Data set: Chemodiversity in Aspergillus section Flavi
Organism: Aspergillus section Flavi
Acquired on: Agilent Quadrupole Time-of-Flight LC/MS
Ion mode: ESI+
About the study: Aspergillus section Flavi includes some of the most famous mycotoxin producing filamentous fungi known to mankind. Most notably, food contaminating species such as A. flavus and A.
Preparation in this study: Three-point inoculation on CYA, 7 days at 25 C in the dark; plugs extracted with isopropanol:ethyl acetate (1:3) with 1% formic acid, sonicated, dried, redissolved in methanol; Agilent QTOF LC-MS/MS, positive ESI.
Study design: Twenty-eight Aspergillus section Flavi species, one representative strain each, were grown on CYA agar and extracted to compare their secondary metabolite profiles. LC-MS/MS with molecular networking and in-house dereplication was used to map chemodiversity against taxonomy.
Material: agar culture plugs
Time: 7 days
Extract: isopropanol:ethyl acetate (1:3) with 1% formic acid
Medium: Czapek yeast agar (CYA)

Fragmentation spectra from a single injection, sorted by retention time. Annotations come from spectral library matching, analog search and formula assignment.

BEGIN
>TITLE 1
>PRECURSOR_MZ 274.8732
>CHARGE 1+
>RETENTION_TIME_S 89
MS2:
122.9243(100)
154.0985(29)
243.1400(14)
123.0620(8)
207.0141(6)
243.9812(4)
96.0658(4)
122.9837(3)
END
Unknown.

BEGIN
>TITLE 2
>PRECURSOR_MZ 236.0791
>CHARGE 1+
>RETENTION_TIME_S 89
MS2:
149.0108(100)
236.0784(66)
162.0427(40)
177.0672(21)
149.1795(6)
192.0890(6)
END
No confident match or formula.

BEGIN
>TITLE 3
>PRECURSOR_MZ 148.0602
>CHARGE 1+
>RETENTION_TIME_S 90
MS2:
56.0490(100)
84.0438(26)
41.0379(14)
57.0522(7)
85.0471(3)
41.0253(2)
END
Assigned ions: 84.0438 C4H6NO+, 56.0490 C3H6N+. Ion formula C5H10NO4+; adduct and structure open.

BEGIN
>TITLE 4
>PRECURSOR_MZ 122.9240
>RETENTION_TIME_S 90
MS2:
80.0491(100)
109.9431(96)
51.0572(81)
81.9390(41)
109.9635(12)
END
Unknown.

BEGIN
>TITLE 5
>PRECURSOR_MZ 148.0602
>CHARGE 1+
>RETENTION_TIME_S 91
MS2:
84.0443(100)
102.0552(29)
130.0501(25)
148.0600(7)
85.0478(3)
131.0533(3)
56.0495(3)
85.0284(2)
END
Assigned ions: 130.0501 C5H8NO3+, 102.0552 C4H8NO2+, 85.0284 C4H5O2+, 84.0443 C4H6NO+, 56.0495 C3H6N+. Level 2: glutamic acid | C5H9NO4 | [M+H]+ | NC(CCC(=O)O)C(=O)O. (Carboxylic acids and derivatives)

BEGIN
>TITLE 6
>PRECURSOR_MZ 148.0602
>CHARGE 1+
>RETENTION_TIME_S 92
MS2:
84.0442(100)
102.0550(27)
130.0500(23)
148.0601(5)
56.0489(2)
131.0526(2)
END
The precursor loses H2O (water) to 130.0500, CH2O2 (formic acid (or H2O + CO)) to 102.0550. glutamic acid, C5H9NO4, [M+H]+, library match (level 2). SMILES NC(CCC(=O)O)C(=O)O. Belongs to Organic acids and derivatives / Carboxylic acids and derivatives.

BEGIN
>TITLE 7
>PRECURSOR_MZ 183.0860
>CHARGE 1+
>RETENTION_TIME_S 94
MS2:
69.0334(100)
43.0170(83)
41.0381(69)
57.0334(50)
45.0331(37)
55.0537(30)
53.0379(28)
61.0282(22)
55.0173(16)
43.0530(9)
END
Assigned ions: 69.0334 C4H5O+, 43.0170 C2H3O+. C6H14O6, [M+H]+: Mannitol or an isomer (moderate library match). OCC(O)C(O)C(O)C(O)CO. (Organic oxygen compounds > Organooxygen compounds)

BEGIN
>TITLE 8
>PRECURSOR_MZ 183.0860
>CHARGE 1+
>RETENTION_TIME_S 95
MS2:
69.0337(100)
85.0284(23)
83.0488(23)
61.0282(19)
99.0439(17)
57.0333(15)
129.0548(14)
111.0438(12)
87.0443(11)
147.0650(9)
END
Assigned ions: 99.0439 C5H7O2+, 85.0284 C4H5O2+, 83.0488 C5H7O+, 69.0337 C4H5O+, 61.0282 C2H5O2+, 57.0333 C3H5O+. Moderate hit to Mannitol, C(O)(CO)C(O)C(O)C(O)CO; C6H14O6 as [M+H]+. The formula is firmer than the structure.
